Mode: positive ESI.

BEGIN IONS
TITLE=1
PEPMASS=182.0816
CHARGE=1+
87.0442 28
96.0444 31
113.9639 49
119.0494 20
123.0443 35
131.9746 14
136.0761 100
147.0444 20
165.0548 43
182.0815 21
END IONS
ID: The ion is C9H12NO3+. tR 0.3 min.
Assigned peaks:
- 87.0442 C4H7O2+ loss of C5H5NO
- 96.0444 C5H6NO+ loss of C4H6O2
- 119.0494 C8H7O+ loss of CH5NO2
- 123.0443 C7H7O2+ loss of C2H5NO
- 136.0761 C8H10NO+ loss of CH2O2
- 147.0444 C9H7O2+ loss of H2O + NH3
- 165.0548 C9H9O3+ loss of NH3
- 182.0815 C9H12NO3+ precursor

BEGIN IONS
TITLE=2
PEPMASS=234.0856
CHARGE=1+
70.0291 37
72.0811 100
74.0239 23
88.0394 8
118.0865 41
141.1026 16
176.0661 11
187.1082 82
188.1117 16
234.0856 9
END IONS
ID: The ion is C9H13N3NaO3+. This ion alone may not settle the call. tR 0.4 min.
Assigned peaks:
- 70.0291 C3H4NO+
- 72.0811 C4H10N+
- 74.0239 C2H4NO2+
- 88.0394 C3H6NO2+
- 118.0865 C5H12NO2+
- 141.1026 C7H13N2O+ loss of C2NNaO2
- 234.0856 C9H13N3NaO3+ precursor

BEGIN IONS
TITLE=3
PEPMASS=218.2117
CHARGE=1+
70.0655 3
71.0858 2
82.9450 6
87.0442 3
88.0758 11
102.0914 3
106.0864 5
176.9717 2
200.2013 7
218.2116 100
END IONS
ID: The ion is C12H28NO2+. Class: Fatty Acyls. tR 3.0 min.
Assigned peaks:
- 71.0858 C5H11+
- 87.0442 C4H7O2+
- 200.2013 C12H26NO+ loss of H2O
- 218.2116 C12H28NO2+ precursor

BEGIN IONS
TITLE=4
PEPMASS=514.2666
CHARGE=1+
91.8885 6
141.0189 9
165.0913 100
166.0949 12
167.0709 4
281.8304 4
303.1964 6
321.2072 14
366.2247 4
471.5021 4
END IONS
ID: C25H40NO10+; most likely C25H36O10 as [M+NH4]+. No structure assigned. Class: Organooxygen compounds. tR 3.9 min.
Candidates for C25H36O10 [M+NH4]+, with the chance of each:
- 0.16 alpha-CMBHC glucuronide, Cc1c(C)c2c(c(C)c1OC1OC(C(=O)O)C(O)C(O)C1O)CCC(C)(CCCC(C)C(=O)O)O2
- 0.84 none of these
Assigned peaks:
- 141.0189 C6H5O4+
- 165.0913 C10H13O2+
- 167.0709 C9H11O3+
- 303.1964 C19H27O3+
- 321.2072 C19H29O4+

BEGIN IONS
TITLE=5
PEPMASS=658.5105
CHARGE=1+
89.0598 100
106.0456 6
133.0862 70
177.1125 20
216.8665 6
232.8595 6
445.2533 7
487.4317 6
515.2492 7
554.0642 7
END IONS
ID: C33H72NO11+; most likely C33H68O11 as [M+NH4]+. No structure assigned. Class: Organooxygen compounds. tR 6.1 min.
Candidates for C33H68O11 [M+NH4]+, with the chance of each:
- 0.30 C13-Alcohol-10-ethoxylate, CCCCCCCCCCCCCOCCOCCOCCOCCOCCOCCOCCOCCOCCOCCO
- 0.04 CC(C)CCCCCCCCCCOCCOCCOCCOCCOCCOCCOCCOCCOCCOCCO
- 0.66 none of these
Assigned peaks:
- 89.0598 C4H9O2+
- 133.0862 C6H13O3+
- 177.1125 C8H17O4+

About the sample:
Species: Mus musculus
Acquired on: Q Exactive
Preparation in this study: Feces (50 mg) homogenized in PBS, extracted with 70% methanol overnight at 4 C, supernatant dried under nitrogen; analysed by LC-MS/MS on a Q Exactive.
Run details: treatment: mono-colonized with Prevotella bivia; material: feces
Project: Mono-Colonized GF Reporter Mice
